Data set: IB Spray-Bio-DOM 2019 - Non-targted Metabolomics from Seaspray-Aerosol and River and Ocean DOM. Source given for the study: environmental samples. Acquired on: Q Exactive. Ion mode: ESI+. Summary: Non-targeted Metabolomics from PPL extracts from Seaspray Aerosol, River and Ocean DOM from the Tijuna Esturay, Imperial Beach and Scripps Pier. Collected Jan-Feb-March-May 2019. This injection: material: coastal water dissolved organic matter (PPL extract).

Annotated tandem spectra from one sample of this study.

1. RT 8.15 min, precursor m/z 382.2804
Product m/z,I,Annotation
81.070,18,C6H9+
89.060,68,C4H9O2+
93.070,15,C7H9+
95.086,10,C7H11+
97.065,11,C6H9O+
97.101,9,C7H13+
111.117,10,C8H15+
121.101,36,C9H13+
133.086,31,C6H13O3+
139.112,100,C9H15O+
171.138,17,C10H19O2+
177.112,9,C8H17O4+
183.138,98,C11H19O2+ loss of C7H21NO5
195.123,23,C8H19O5+ loss of C10H21NO2
201.149,22,C11H21O3+ loss of C7H19NO4
245.175,27,
333.228,57,C17H33O6+ loss of CH7NO
365.254,24,C18H37O7+ loss of NH3
-> Likely formula C18H36O7 ([M+NH4]+, ion C18H40NO7+). Likely class: Fatty Acyls. Confidence 1.00.

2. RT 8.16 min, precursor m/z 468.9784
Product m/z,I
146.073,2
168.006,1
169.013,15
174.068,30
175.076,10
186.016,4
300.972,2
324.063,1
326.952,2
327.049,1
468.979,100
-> No confident match or formula.

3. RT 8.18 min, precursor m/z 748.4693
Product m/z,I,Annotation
89.060,18,C4H9O2+
97.101,5,C7H13+
125.096,8,C8H13O+
133.086,11,C6H13O3+
215.128,3,
229.144,100,C12H21O4+
-> Likely formula C34H66O16 ([M+NH4]+, ion C34H70NO16+). Confidence 0.97.
Structure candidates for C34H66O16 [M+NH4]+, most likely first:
  COC(=O)CCCCCCCC(=O)OCCOCCOCCOCCOCCOCCOCCOCCOCCOCCOCCOCCO (in silico) 0.09
  O=C(O)CCCCCCCCC(=O)OCCOCCOCCOCCOCCOCCOCCOCCOCCOCCOCCOCCO (in silico) 0.03
  something else 0.88

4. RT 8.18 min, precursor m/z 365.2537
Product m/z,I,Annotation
81.070,39,C6H9+
89.060,69,C4H9O2+
93.070,37,C7H9+
95.086,35,C7H11+
97.065,22,C6H9O+
107.086,23,C8H11+
119.086,21,C9H11+
121.101,55,C9H13+
133.086,28,C6H13O3+
139.112,100,C9H15O+
146.982,70,
183.138,94,C11H19O2+ loss of C7H18O5
247.071,44,
265.082,71,
283.167,24,
301.177,35,
329.172,34,
347.183,43,
-> Likely formula C18H36O7 ([M+H]+, ion C18H37O7+). Confidence 0.94.

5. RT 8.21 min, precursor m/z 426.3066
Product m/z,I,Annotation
81.070,19,C6H9+
89.060,82,C4H9O2+
93.070,14,C7H9+
95.086,10,C7H11+
97.065,11,C6H9O+
111.117,10,C8H15+
121.101,35,C9H13+
133.086,51,C6H13O3+
139.112,100,C9H15O+
171.138,21,C10H19O2+
177.112,10,C8H17O4+
183.138,97,C11H19O2+
201.149,16,C11H21O3+
239.149,14,C10H23O6+ loss of C10H21NO2
245.175,12,
289.202,13,
377.254,34,C19H37O7+ loss of CH7NO
409.280,20,C20H41O8+ loss of NH3
-> Likely formula C20H40O8 ([M+NH4]+, ion C20H44NO8+). Confidence 1.00.
Structure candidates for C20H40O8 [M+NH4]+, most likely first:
  COC(=O)CCCCCCCCOCCOCCOCCOCCOCCO (in silico) 0.13
  something else 0.87

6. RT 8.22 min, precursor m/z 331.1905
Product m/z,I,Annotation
95.086,11,C7H11+
107.086,14,C8H11+
119.086,11,C9H11+
121.101,11,C9H13+
133.101,10,C10H13+ loss of C10H14O4
145.101,10,C11H13+ loss of C9H14O4
157.101,11,C12H13+ loss of C8H14O4
159.117,10,C12H15+ loss of C8H12O4
171.117,10,C13H15+ loss of C7H12O4
177.090,10,
267.175,12,C19H23O+ loss of CH2O2 + H2O
271.170,13,C18H23O2+ loss of C2H4O2
285.149,9,C18H21O3+ loss of C2H6O
285.185,20,C19H25O2+ loss of CH2O2
295.170,12,C20H23O2+ loss of 2 H2O
313.144,10,
313.180,34,C20H25O3+ loss of H2O
331.190,100,precursor
-> Composition C20H27O4+; not identified further. Confidence 1.00.

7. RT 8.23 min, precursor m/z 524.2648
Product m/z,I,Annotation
146.096,2,
147.104,6,C10H13N+•
148.112,3,C10H14N+
160.112,2,C11H14N+
198.128,6,C14H16N+
394.238,13,C25H32NO3+ loss of C5H6O4
420.254,28,C27H34NO3+ loss of C3H4O4
436.248,52,C27H34NO4+ loss of C3H4O3
464.243,4,C28H34NO5+ loss of C2H4O2
524.265,100,precursor
-> Tentative composition C30H38NO7+. Confidence 0.69.

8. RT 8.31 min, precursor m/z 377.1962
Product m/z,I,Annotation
81.070,22,C6H9+
95.086,26,C7H11+
107.086,25,C8H11+
109.065,20,C7H9O+
119.086,28,C9H11+
121.101,23,C9H13+
133.101,22,C10H13+
135.081,25,C9H11O+
145.102,22,C11H13+
157.101,20,C12H13+
159.117,21,C12H15+
171.117,22,C13H15+
285.186,20,C19H25O2+ loss of C2H4O4
313.180,32,C20H25O3+ loss of CH2O2 + H2O
331.191,24,C20H27O4+ loss of CH2O2
341.175,24,C21H25O4+ loss of 2 H2O
359.186,46,C21H27O5+ loss of H2O
377.195,100,precursor
-> Composition C21H29O6+; not identified further. Likely class: Prenol lipids. Confidence 1.00.

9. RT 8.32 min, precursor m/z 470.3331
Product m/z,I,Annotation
81.070,19,C6H9+
89.060,88,C4H9O2+
93.070,15,C7H9+
95.086,10,C7H11+
97.065,11,C6H9O+
97.101,10,C7H13+
111.117,10,C8H15+
121.101,34,C9H13+
133.086,55,C6H13O3+
139.112,100,C9H15O+
171.138,27,C10H19O2+
177.112,15,C8H17O4+
183.138,88,C11H19O2+
201.149,11,C11H21O3+
245.175,11,C13H25O4+
283.176,13,C12H27O7+ loss of C10H21NO2
421.280,20,C21H41O8+ loss of CH7NO
453.306,20,C22H45O9+ loss of NH3
-> Likely formula C22H44O9 ([M+NH4]+, ion C22H48NO9+). Likely class: Fatty Acyls. Confidence 1.00.

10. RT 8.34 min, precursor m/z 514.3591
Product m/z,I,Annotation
81.070,19,C6H9+
89.060,88,C4H9O2+
93.070,13,C7H9+
95.086,10,C7H11+
97.065,11,C6H9O+
97.101,9,C7H13+
111.117,10,C8H15+
121.101,30,C9H13+
133.086,60,C6H13O3+
139.112,100,C9H15O+
171.138,29,C10H19O2+
177.112,18,C8H17O4+
183.138,73,C11H19O2+
201.148,8,C11H21O3+
215.164,7,C12H23O3+
245.175,8,C13H25O4+
465.306,11,C23H45O9+ loss of CH7NO
497.333,12,C24H49O10+ loss of NH3
-> Likely formula C24H48O10 ([M+NH4]+, ion C24H52NO10+). Likely class: Fatty Acyls. Confidence 1.00.
Structure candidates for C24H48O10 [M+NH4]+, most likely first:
  COC(=O)CCCCCCCCOCCOCCOCCOCCOCCOCCOCCO (in silico) 0.10
  something else 0.90

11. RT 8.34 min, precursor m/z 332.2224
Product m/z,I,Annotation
85.065,100,C5H9O+
91.054,3,
148.076,3,
176.071,5,C10H10NO2+ loss of C10H20O
176.107,6,C11H14NO+ loss of C9H16O2
214.159,11,C15H20N+ loss of C5H10O3
229.183,17,C16H23N+•
230.154,15,C15H20NO+ loss of C5H10O2
230.173,4,
232.170,4,C15H22NO+ loss of C5H8O2
242.191,4,
248.165,62,C15H22NO2+ loss of C5H8O
256.206,10,C18H26N+ loss of C2H4O3
259.175,4,
290.176,4,
314.212,6,C20H28NO2+ loss of H2O
323.131,25,
332.223,81,precursor
-> Tentative composition C20H30NO3+. Confidence 0.84.

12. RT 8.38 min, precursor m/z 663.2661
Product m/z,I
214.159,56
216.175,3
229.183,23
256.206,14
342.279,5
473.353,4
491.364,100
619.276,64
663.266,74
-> No confident match or formula.

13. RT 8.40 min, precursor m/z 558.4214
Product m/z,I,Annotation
81.070,19,C6H9+
89.060,94,C4H9O2+
93.070,12,C7H9+
95.086,11,C7H11+
97.065,10,C6H9O+
97.101,8,C7H13+
111.117,9,C8H15+
115.076,11,C6H11O2+
117.091,100,C6H13O2+
121.101,32,C9H13+
133.086,62,C6H13O3+
139.112,95,C9H15O+
171.138,29,C10H19O2+
175.133,34,C9H19O3+
177.112,21,C8H17O4+
183.138,58,C11H19O2+
233.175,12,C12H25O4+
541.354,8,
-> Likely formula C27H56O10 ([M+NH4]+, ion C27H60NO10+). Confidence 0.90.

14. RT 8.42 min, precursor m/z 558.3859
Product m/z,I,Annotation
81.070,8,C6H9+
89.060,43,C4H9O2+
93.070,6,C7H9+
95.086,4,C7H11+
97.065,6,C6H9O+
99.081,5,C6H11O+
111.117,4,C8H15+
115.076,11,C6H11O2+
117.091,100,C6H13O2+
121.101,14,C9H13+
133.086,27,C6H13O3+
139.112,41,C9H15O+
171.138,13,C10H19O2+
175.133,39,C9H19O3+
177.112,8,C8H17O4+
183.138,25,C11H19O2+
233.175,13,C12H25O4+
291.216,4,
-> Likely formula C26H52O11 ([M+NH4]+, ion C26H56NO11+). Confidence 0.95.

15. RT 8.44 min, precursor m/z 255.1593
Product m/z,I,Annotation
95.087,5,
107.086,4,
109.101,15,C8H13+ loss of C6H10O4
111.081,3,
125.096,4,C8H13O+ loss of C6H10O3
135.080,5,C9H11O+ loss of C5H12O3
137.096,7,C9H13O+ loss of C5H10O3
139.075,12,C8H11O2+ loss of C6H12O2
149.133,11,C11H17+ loss of C3H6O4
151.148,11,C11H19+ loss of C3H4O4
153.091,3,
167.143,9,C11H19O+ loss of C3H4O3
191.143,4,C13H19O+ loss of CH2O2 + H2O
193.159,3,
195.138,100,C12H19O2+ loss of C2H4O2
255.158,9,precursor
-> Composition C14H23O4+; not identified further. Confidence 0.99.

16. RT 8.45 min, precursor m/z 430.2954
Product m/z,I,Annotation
81.034,14,C5H5O+
81.070,16,C6H9+
93.070,23,C7H9+
95.049,21,C6H7O+
95.085,13,C7H11+
96.081,92,C6H10N+
107.086,20,C8H11+
109.065,23,C7H9O+
109.101,14,C8H13+
112.076,79,C6H10NO+
119.086,15,C9H11+
121.065,14,C8H9O+
121.101,16,C9H13+
124.076,12,C7H10NO+
135.080,12,C9H11O+
145.101,12,C11H13+
159.117,11,C12H15+
430.296,100,precursor
-> Composition C26H40NO4+; not identified further. Confidence 1.00.

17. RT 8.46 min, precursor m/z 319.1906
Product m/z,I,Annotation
95.086,32,C7H11+
107.086,23,C8H11+
119.086,25,C9H11+
121.101,23,C9H13+ loss of C10H14O4
133.101,23,C10H13+ loss of C9H14O4
145.101,28,C11H13+ loss of C8H14O4
157.101,22,C12H13+ loss of C7H14O4
159.117,23,C12H15+ loss of C7H12O4
171.117,27,C13H15+ loss of C6H12O4
185.133,22,C14H17+ loss of C5H10O4
241.159,22,C17H21O+ loss of C2H6O3
255.175,28,C18H23O+ loss of CH2O2 + H2O
259.170,28,C17H23O2+ loss of C2H4O2
273.185,32,C18H25O2+ loss of CH2O2
283.170,31,C19H23O2+ loss of 2 H2O
301.144,22,
301.180,67,C19H25O3+ loss of H2O
319.191,100,precursor
-> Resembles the [M+H]+ spectrum of parthenolide (C=C1C(=O)OC2C1CCC(C)=CCCC1(C)OC21, m/z 249.1485); the precursor differs by +C4H6O. 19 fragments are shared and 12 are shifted. So [M+H]+ of C19H26O4. The formula is firmer than the structure.

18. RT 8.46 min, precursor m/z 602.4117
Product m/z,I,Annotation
81.070,20,C6H9+
87.044,8,C4H7O2+
89.060,100,C4H9O2+
93.070,19,C7H9+
95.086,11,C7H11+
97.065,10,C6H9O+
97.101,9,C7H13+
111.117,9,C8H15+
117.091,17,C6H13O2+
121.101,35,C9H13+
133.086,66,C6H13O3+
136.112,9,
139.112,99,C9H15O+
171.138,32,C10H19O2+
177.112,21,C8H17O4+
183.138,53,C11H19O2+
210.149,8,C12H20NO2+
585.382,9,
-> Likely formula C28H56O12 ([M+NH4]+, ion C28H60NO12+). Confidence 0.99.

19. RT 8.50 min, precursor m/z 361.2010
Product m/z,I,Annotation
107.086,9,C8H11+
119.086,9,C9H11+
127.039,93,C6H7O3+
133.101,10,C10H13+
145.101,9,C11H13+
157.101,8,C12H13+
159.117,14,C12H15+
171.117,9,C13H15+ loss of C8H14O5
199.112,8,C14H15O+ loss of C7H14O4
269.154,19,C18H21O2+ loss of C3H8O3
273.113,10,C16H17O4+ loss of C5H12O
297.185,12,C20H25O2+ loss of CH2O2 + H2O
315.196,8,C20H27O3+ loss of CH2O2
325.180,10,C21H25O3+ loss of 2 H2O
329.174,21,C20H25O4+ loss of CH4O
343.153,9,
343.191,17,C21H27O4+ loss of H2O
361.201,100,precursor
-> Composition C21H29O5+; not identified further. Confidence 1.00.

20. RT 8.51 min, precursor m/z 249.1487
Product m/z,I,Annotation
105.070,13,C8H9+ loss of C7H12O3
107.086,22,C8H11+ loss of C7H10O3
119.086,40,C9H11+ loss of C6H10O3
121.101,12,C9H13+ loss of C6H8O3
123.044,20,C7H7O2+ loss of C8H14O
131.086,12,C10H11+ loss of C5H10O3
133.101,13,C10H13+ loss of C5H8O3
145.101,15,C11H13+ loss of C4H8O3
149.096,12,C10H13O+ loss of C5H8O2
161.096,11,C11H13O+ loss of C4H8O2
161.133,11,C12H17+ loss of C3H4O3
165.091,11,C10H13O2+ loss of C5H8O
189.091,15,C12H13O2+ loss of C3H8O
189.127,19,C13H17O+ loss of C2H4O2
203.143,21,C14H19O+ loss of CH2O2
207.138,22,C13H19O2+ loss of C2H2O
231.138,30,C15H19O2+ loss of H2O
249.148,100,precursor
-> Likely formula C15H20O3 ([M+H]+, ion C15H21O3+). Confidence 0.84.
Structure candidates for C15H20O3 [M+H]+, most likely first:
  parthenolide, C=C1C(=O)OC2C1CCC(C)=CCCC1(C)OC21 0.14
  Terrecyclic Acid, C=C1C(=O)CC2C3CCC(C(=O)O)C12CC3(C)C 0.07
  Glechomafuran, Cc1coc2c1CC1OC1(C)CCC1OC1(C)C2 0.03
  CC1(C)CC23C4CCC1C2CC(=O)C3(C)OC4=O 0.03
  something else 0.73

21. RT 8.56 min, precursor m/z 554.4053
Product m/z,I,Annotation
95.086,7,C7H11+
102.055,3,C4H8NO2+
107.086,3,C8H11+
110.096,3,C7H12N+
119.086,3,C9H11+
138.091,3,C8H12NO+
147.117,3,C11H15+
156.102,14,C8H14NO2+
238.180,10,C14H24NO2+
294.207,5,C17H28NO3+
312.217,14,C17H30NO4+
444.347,8,C28H46NO3+ loss of C3H10O4
462.358,8,C28H48NO4+ loss of C3H8O3
480.369,6,C28H50NO5+ loss of C3H6O2
500.374,7,C31H50NO4+ loss of 3 H2O
518.384,18,C31H52NO5+ loss of 2 H2O
536.395,22,C31H54NO6+ loss of H2O
554.406,100,precursor
-> Composition C31H56NO7+; not identified further. Confidence 0.91.

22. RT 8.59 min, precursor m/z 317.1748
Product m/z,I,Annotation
93.070,15,C7H9+
95.086,17,C7H11+
105.070,15,C8H9+
107.086,18,C8H11+
109.101,15,C8H13+
119.086,20,C9H11+ loss of C10H14O4
133.101,15,C10H13+ loss of C9H12O4
145.101,17,C11H13+ loss of C8H12O4
157.101,16,C12H13+ loss of C7H12O4
159.117,16,C12H15+ loss of C7H10O4
171.117,17,C13H15+ loss of C6H10O4
197.133,15,C15H17+ loss of C4H8O4
211.148,14,C16H19+ loss of C3H6O4
257.154,17,C17H21O2+ loss of C2H4O2
271.170,31,C18H23O2+ loss of CH2O2
299.165,42,C19H23O3+ loss of H2O
299.201,24,
317.174,100,precursor
-> Composition C19H25O4+; not identified further. Confidence 1.00.

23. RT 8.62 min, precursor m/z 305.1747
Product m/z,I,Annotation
95.086,23,C7H11+
107.086,25,C8H11+ loss of C10H14O4
109.065,22,C7H9O+ loss of C11H16O3
113.060,100,C6H9O2+ loss of C12H16O2
114.063,62,
119.086,26,C9H11+ loss of C9H14O4
121.101,25,C9H13+ loss of C9H12O4
145.101,27,C11H13+ loss of C7H12O4
157.101,25,C12H13+ loss of C6H12O4
159.117,27,C12H15+ loss of C6H10O4
185.133,26,C14H17+ loss of C4H8O4
201.128,26,C14H17O+ loss of C4H8O3
203.143,28,C14H19O+ loss of C4H6O3
245.154,30,C16H21O2+ loss of C2H4O2
259.170,36,C17H23O2+ loss of CH2O2
287.164,61,C18H23O3+ loss of H2O
287.200,31,
305.174,99,precursor
-> Composition C18H25O4+; not identified further. Confidence 0.99.

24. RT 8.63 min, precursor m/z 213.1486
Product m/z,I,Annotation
83.086,100,C6H11+ loss of C6H10O3
93.070,8,C7H9+ loss of C5H12O3
95.086,8,C7H11+ loss of C5H10O3
97.065,7,C6H9O+ loss of C6H12O2
107.086,10,C8H11+ loss of C4H10O3
111.081,14,C7H11O+ loss of C5H10O2
113.060,22,C6H9O2+ loss of C6H12O
121.101,14,C9H13+ loss of C3H8O3
125.060,11,C7H9O2+ loss of C5H12O
135.117,98,C10H15+ loss of C2H6O3
139.076,13,C8H11O2+ loss of C4H10O
139.112,7,C9H15O+ loss of C3H6O2
149.133,9,C11H17+ loss of CH2O2 + H2O
153.091,6,C9H13O2+ loss of C3H8O
167.143,6,C11H19O+ loss of CH2O2
177.128,13,C12H17O+ loss of 2 H2O
195.138,72,C12H19O2+ loss of H2O
213.148,46,precursor
-> Likely formula C12H20O3 ([M+H]+, ion C12H21O3+). Confidence 0.78.

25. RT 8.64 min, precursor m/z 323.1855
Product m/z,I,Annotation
95.086,66,C7H11+
105.070,46,C8H9+
107.086,80,C8H11+
109.065,62,C7H9O+
109.101,59,C8H13+
119.086,69,C9H11+
121.101,69,C9H13+
133.101,59,C10H13+ loss of C8H14O5
149.096,45,C10H13O+ loss of C8H14O4
159.117,51,C12H15+ loss of C6H12O5
173.132,45,C13H17+ loss of C5H10O5
245.154,50,C16H21O2+ loss of C2H6O3
259.170,76,C17H23O2+ loss of CH2O2 + H2O
263.165,62,C16H23O3+ loss of C2H4O2
277.180,51,C17H25O3+ loss of CH2O2
287.164,65,C18H23O3+ loss of 2 H2O
305.175,100,C18H25O4+ loss of H2O
323.186,97,precursor
-> Likely formula C18H26O5 ([M+H]+, ion C18H27O5+). Confidence 0.89.

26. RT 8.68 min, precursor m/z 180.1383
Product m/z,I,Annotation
93.070,1,
97.991,6,
110.060,1,C6H8NO+ loss of C5H10
111.068,1,
116.002,7,
124.076,19,C7H10NO+ loss of C4H8
134.012,1,
135.117,1,
136.076,1,C8H10NO+ loss of C3H8
137.084,15,C8H11NO+•
138.091,2,C8H12NO+ loss of C3H6
138.128,1,
139.018,1,
180.138,100,precursor
-> Composition C11H18NO+; not identified further. Confidence 1.00.

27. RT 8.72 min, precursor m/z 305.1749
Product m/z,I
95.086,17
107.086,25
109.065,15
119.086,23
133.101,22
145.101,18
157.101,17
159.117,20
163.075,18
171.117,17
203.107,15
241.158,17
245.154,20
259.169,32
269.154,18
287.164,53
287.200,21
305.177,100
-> Unknown.

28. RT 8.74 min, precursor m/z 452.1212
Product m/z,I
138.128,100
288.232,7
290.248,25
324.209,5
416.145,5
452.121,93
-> Unassigned.

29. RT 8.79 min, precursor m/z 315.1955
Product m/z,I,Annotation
81.070,6,C6H9+
95.085,6,C7H11+
107.085,6,C8H11+
119.086,7,C9H11+ loss of C11H16O3
131.086,6,C10H11+ loss of C10H16O3
145.101,7,C11H13+ loss of C9H14O3
157.101,6,C12H13+ loss of C8H14O3
159.117,7,C12H15+ loss of C8H12O3
171.117,6,C13H15+ loss of C7H12O3
187.112,6,C13H15O+ loss of C7H12O2
209.133,6,C16H17+ loss of C4H10O3
251.180,7,C19H23+ loss of CH2O2 + H2O
255.137,6,C17H19O2+ loss of C3H8O
269.154,7,C18H21O2+ loss of C2H6O
269.191,8,C19H25O+ loss of CH2O2
297.149,9,
297.185,28,C20H25O2+ loss of H2O
315.196,100,precursor
-> Composition C20H27O3+; not identified further. Confidence 1.00.
